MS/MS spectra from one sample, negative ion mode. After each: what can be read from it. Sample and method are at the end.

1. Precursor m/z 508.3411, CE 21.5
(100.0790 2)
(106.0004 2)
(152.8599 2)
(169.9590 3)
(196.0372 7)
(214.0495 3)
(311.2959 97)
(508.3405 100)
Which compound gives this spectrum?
LPE 20:0, C25H52NO7P, [M-H]-; lysophosphatidylethanolamine by its class-specific fragments. Elutes at 7.1 min.
Annotated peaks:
- m/z 196.0372 C5H11NO5P-
- m/z 311.2959 C20H39O2- (loss of C5H12NO5P)
- m/z 508.3405 C25H51NO7P- (precursor)

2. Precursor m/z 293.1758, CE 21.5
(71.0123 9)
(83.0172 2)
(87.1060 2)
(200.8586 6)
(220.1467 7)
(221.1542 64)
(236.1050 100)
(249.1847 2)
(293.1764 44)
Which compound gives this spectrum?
Ion formula C17H25O4-; adduct and structure open. Estimated probability 1.00. Elutes at 7.1 min.
Annotated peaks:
- m/z 221.1542 C14H21O2- (loss of C3H4O2)
- m/z 236.1050 C13H16O4-•
- m/z 293.1764 C17H25O4- (precursor)

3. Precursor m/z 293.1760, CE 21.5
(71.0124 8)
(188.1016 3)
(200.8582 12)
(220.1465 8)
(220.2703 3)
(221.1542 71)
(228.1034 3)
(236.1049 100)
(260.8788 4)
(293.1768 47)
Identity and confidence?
Likely formula C17H26O4 ([M-H]-, ion C17H25O4-). Estimated probability 0.99. Elutes at 7.3 min.
Candidates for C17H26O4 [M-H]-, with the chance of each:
- CC(C)(C)C1=CC(O)(CCC(=O)O)C=C(C(C)(C)C)C1=O, p=37%
- CCOC(=O)C1=CC(O)(C(C)(C)C)C(=O)C(C(C)(C)C)=C1, p=4%
- (3,5-ditert-butyl-4-hydroxyphenyl) 3-hydroxypropanoate, CC(C)(C)c1cc(OC(=O)CCO)cc(C(C)(C)C)c1O, p=4%
- other, p=55%
Annotated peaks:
- m/z 221.1542 C14H21O2- (loss of C3H4O2)
- m/z 236.1049 C13H16O4-•
- m/z 293.1768 C17H25O4- (precursor)

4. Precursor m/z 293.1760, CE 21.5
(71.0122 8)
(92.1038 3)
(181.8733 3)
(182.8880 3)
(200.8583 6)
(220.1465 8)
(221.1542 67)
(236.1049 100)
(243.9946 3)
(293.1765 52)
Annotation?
Ion formula C17H25O4-; adduct and structure open. Estimated probability 1.00. Elutes at 7.5 min.
Annotated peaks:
- m/z 221.1542 C14H21O2- (loss of C3H4O2)
- m/z 236.1049 C13H16O4-•
- m/z 293.1765 C17H25O4- (precursor)

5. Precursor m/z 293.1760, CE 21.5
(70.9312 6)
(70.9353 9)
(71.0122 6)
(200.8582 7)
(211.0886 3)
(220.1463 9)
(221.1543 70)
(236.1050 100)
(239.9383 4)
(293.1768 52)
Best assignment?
Likely formula C17H26O4 ([M-H]-, ion C17H25O4-). Estimated probability 0.98. Elutes at 7.7 min.
Candidates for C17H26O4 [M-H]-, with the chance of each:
- CC(C)(C)C1=CC(O)(CCC(=O)O)C=C(C(C)(C)C)C1=O, p=36%
- CCOC(=O)C1=CC(O)(C(C)(C)C)C(=O)C(C(C)(C)C)=C1, p=4%
- (3,5-ditert-butyl-4-hydroxyphenyl) 3-hydroxypropanoate, CC(C)(C)c1cc(OC(=O)CCO)cc(C(C)(C)C)c1O, p=4%
- other, p=56%
Annotated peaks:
- m/z 221.1543 C14H21O2- (loss of C3H4O2)
- m/z 236.1050 C13H16O4-•
- m/z 293.1768 C17H25O4- (precursor)

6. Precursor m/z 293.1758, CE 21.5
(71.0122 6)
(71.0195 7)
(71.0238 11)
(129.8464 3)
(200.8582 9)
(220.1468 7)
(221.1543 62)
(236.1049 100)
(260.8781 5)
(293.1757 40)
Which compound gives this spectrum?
Likely formula C17H26O4 ([M-H]-, ion C17H25O4-). Estimated probability 0.98. Elutes at 7.9 min.
Candidates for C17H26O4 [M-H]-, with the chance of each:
- CC(C)(C)C1=CC(O)(CCC(=O)O)C=C(C(C)(C)C)C1=O, p=37%
- CCOC(=O)C1=CC(O)(C(C)(C)C)C(=O)C(C(C)(C)C)=C1, p=4%
- (3,5-ditert-butyl-4-hydroxyphenyl) 3-hydroxypropanoate, CC(C)(C)c1cc(OC(=O)CCO)cc(C(C)(C)C)c1O, p=4%
- other, p=55%
Annotated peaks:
- m/z 221.1543 C14H21O2- (loss of C3H4O2)
- m/z 236.1049 C13H16O4-•
- m/z 293.1757 C17H25O4- (precursor)

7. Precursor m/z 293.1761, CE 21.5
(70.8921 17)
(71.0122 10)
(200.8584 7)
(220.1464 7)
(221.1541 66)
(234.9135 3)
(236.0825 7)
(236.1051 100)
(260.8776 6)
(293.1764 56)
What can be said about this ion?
Likely formula C17H26O4 ([M-H]-, ion C17H25O4-). Estimated probability 0.98. Elutes at 8.1 min.
Candidates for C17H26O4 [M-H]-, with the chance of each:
- CC(C)(C)C1=CC(O)(CCC(=O)O)C=C(C(C)(C)C)C1=O, p=37%
- CCOC(=O)C1=CC(O)(C(C)(C)C)C(=O)C(C(C)(C)C)=C1, p=4%
- (3,5-ditert-butyl-4-hydroxyphenyl) 3-hydroxypropanoate, CC(C)(C)c1cc(OC(=O)CCO)cc(C(C)(C)C)c1O, p=4%
- other, p=55%
Annotated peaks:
- m/z 221.1541 C14H21O2- (loss of C3H4O2)
- m/z 236.1051 C13H16O4-•
- m/z 293.1764 C17H25O4- (precursor)

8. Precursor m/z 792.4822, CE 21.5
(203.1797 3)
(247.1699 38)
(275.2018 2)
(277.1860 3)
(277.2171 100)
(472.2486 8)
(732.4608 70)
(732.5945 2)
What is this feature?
Head-group and chain ions give phosphatidylcholine: PC 16:4_18:3, C42H70NO8P, [M+HCOO]-. Elutes at 8.1 min.
Annotated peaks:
- m/z 247.1699 C16H23O2-
- m/z 277.2171 C18H29O2-
- m/z 732.4608 C41H67NO8P- (loss of C2H4O2)

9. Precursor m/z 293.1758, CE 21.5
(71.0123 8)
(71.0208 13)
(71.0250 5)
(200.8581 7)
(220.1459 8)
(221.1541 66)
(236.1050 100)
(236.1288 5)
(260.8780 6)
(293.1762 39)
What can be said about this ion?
Likely formula C17H26O4 ([M-H]-, ion C17H25O4-). Estimated probability 0.98. Elutes at 8.3 min.
Candidates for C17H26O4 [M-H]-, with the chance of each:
- CC(C)(C)C1=CC(O)(CCC(=O)O)C=C(C(C)(C)C)C1=O, p=37%
- CCOC(=O)C1=CC(O)(C(C)(C)C)C(=O)C(C(C)(C)C)=C1, p=4%
- (3,5-ditert-butyl-4-hydroxyphenyl) 3-hydroxypropanoate, CC(C)(C)c1cc(OC(=O)CCO)cc(C(C)(C)C)c1O, p=4%
- other, p=55%
Annotated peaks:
- m/z 221.1541 C14H21O2- (loss of C3H4O2)
- m/z 236.1050 C13H16O4-•
- m/z 293.1762 C17H25O4- (precursor)

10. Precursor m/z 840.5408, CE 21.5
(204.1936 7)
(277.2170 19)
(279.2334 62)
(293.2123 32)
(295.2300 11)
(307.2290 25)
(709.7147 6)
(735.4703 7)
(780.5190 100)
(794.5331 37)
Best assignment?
Ion formula C45H79NO11P-; adduct and structure open. Class: Glycerophospholipids. Estimated probability 0.99. Elutes at 8.4 min.
Annotated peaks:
- m/z 277.2170 C18H29O2-
- m/z 279.2334 C18H31O2-
- m/z 293.2123 C18H29O3-
- m/z 295.2300 C21H29N-•
- m/z 780.5190 C43H75NO9P- (loss of C2H4O2)
- m/z 794.5331 C44H77NO9P- (loss of CH2O2)

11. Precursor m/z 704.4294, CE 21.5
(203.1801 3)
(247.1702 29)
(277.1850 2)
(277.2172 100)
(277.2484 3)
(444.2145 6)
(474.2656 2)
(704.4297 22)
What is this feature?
Level 3: PE 16:4_18:3 | C39H64NO8P | [M-H]-. Chain lengths come from the fragments; sn-positions and double-bond positions are open. Elutes at 8.5 min.
Annotated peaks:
- m/z 247.1702 C16H23O2-
- m/z 277.2172 C18H29O2-
- m/z 444.2145 C21H35NO7P-
- m/z 704.4297 C39H63NO8P- (precursor)

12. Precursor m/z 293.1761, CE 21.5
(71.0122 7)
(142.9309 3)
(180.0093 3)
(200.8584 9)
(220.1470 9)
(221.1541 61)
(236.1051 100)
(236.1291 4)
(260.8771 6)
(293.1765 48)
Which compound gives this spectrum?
Likely formula C17H26O4 ([M-H]-, ion C17H25O4-). Estimated probability 0.99. Elutes at 8.5 min.
Candidates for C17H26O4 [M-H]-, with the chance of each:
- CC(C)(C)C1=CC(O)(CCC(=O)O)C=C(C(C)(C)C)C1=O, p=37%
- CCOC(=O)C1=CC(O)(C(C)(C)C)C(=O)C(C(C)(C)C)=C1, p=4%
- (3,5-ditert-butyl-4-hydroxyphenyl) 3-hydroxypropanoate, CC(C)(C)c1cc(OC(=O)CCO)cc(C(C)(C)C)c1O, p=4%
- other, p=55%
Annotated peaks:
- m/z 221.1541 C14H21O2- (loss of C3H4O2)
- m/z 236.1051 C13H16O4-•
- m/z 293.1765 C17H25O4- (precursor)

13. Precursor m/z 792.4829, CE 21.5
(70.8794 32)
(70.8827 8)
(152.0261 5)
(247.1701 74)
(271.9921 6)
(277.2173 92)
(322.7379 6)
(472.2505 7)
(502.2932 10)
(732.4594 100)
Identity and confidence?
Level 3: PC 16:4_18:3 | C42H70NO8P | [M+HCOO]-. Elutes at 8.5 min.
Annotated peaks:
- m/z 247.1701 C16H23O2-
- m/z 277.2173 C18H29O2-
- m/z 502.2932 C25H45NO7P-
- m/z 732.4594 C41H67NO8P- (loss of C2H4O2)

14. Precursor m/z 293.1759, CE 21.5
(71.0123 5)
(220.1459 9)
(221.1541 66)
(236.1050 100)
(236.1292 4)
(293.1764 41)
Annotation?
Ion formula C17H25O4-; adduct and structure open. Estimated probability 1.00. Elutes at 8.9 min.
Annotated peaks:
- m/z 221.1541 C14H21O2- (loss of C3H4O2)
- m/z 236.1050 C13H16O4-•
- m/z 293.1764 C17H25O4- (precursor)

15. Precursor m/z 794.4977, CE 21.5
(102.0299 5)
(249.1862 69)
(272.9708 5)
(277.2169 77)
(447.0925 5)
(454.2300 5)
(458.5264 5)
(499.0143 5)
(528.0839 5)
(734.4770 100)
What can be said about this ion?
phosphatidylcholine; PC 16:3_18:3; C42H72NO8P; [M+HCOO]-. Elutes at 9.0 min.
Annotated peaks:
- m/z 249.1862 C16H25O2-
- m/z 277.2169 C18H29O2-
- m/z 734.4770 C41H69NO8P- (loss of C2H4O2)

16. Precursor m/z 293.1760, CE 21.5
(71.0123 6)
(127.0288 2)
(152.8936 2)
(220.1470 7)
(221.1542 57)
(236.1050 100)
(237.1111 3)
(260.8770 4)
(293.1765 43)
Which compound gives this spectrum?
Likely formula C17H26O4 ([M-H]-, ion C17H25O4-). Estimated probability 0.99. Elutes at 9.1 min.
Candidates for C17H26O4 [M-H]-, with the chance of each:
- CC(C)(C)C1=CC(O)(CCC(=O)O)C=C(C(C)(C)C)C1=O, p=37%
- CCOC(=O)C1=CC(O)(C(C)(C)C)C(=O)C(C(C)(C)C)=C1, p=4%
- (3,5-ditert-butyl-4-hydroxyphenyl) 3-hydroxypropanoate, CC(C)(C)c1cc(OC(=O)CCO)cc(C(C)(C)C)c1O, p=4%
- other, p=55%
Annotated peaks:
- m/z 221.1542 C14H21O2- (loss of C3H4O2)
- m/z 236.1050 C13H16O4-•
- m/z 293.1765 C17H25O4- (precursor)

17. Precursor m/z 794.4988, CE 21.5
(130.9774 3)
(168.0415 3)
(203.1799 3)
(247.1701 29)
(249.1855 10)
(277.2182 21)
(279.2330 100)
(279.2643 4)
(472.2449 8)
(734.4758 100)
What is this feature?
Fragments are those of a phosphatidylcholine. Mass fits PC 34:6, C42H72NO8P, as [M+HCOO]-. Elutes at 9.2 min.
Annotated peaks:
- m/z 247.1701 C16H23O2-
- m/z 249.1855 C16H25O2-
- m/z 279.2330 C18H31O2-
- m/z 734.4758 C41H69NO8P- (loss of C2H4O2)

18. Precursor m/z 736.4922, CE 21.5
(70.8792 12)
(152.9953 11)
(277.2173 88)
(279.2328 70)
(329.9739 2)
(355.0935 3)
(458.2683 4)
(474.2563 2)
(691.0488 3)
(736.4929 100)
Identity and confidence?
Likely formula C41H72NO8P ([M-H]-, ion C41H71NO8P-). Estimated probability 0.98. Elutes at 9.2 min.
Annotated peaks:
- m/z 152.9953 C3H6O5P-
- m/z 277.2173 C18H29O2-
- m/z 279.2328 C18H31O2-
- m/z 458.2683 C23H41NO6P-
- m/z 736.4929 C41H71NO8P- (precursor)

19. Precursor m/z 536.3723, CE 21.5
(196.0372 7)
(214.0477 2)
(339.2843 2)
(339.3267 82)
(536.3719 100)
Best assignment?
lysophosphatidylethanolamine; LPE 22:0; C27H56NO7P; [M-H]-. Elutes at 9.2 min.
Annotated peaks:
- m/z 196.0372 C5H11NO5P-
- m/z 339.3267 C22H43O2- (loss of C5H12NO5P)
- m/z 536.3719 C27H55NO7P- (precursor)

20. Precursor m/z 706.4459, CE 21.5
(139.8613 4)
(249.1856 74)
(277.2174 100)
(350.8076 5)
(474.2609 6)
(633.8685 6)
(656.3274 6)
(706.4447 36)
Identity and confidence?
Lipid PE 34:6 (C39H66NO8P, [M-H]-); chains and positions are not fixed. Estimated probability 0.94. Elutes at 9.3 min.
Annotated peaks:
- m/z 249.1856 C16H25O2-
- m/z 277.2174 C18H29O2-
- m/z 706.4447 C39H65NO8P- (precursor)

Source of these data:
Species: Solanum lycopersicum
Acquired on: Thermo Q Exactive Plus Orbitrap
Study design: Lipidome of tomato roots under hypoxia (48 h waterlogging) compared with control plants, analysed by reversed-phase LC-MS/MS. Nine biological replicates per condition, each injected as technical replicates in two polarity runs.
Sample: method: C30 reversed phase, negative mode; extract: isopropanol/chloroform/methanol lipid extraction; strain: Moneymaker; material: roots; treatment: hypoxia (48 h waterlogging)
Study: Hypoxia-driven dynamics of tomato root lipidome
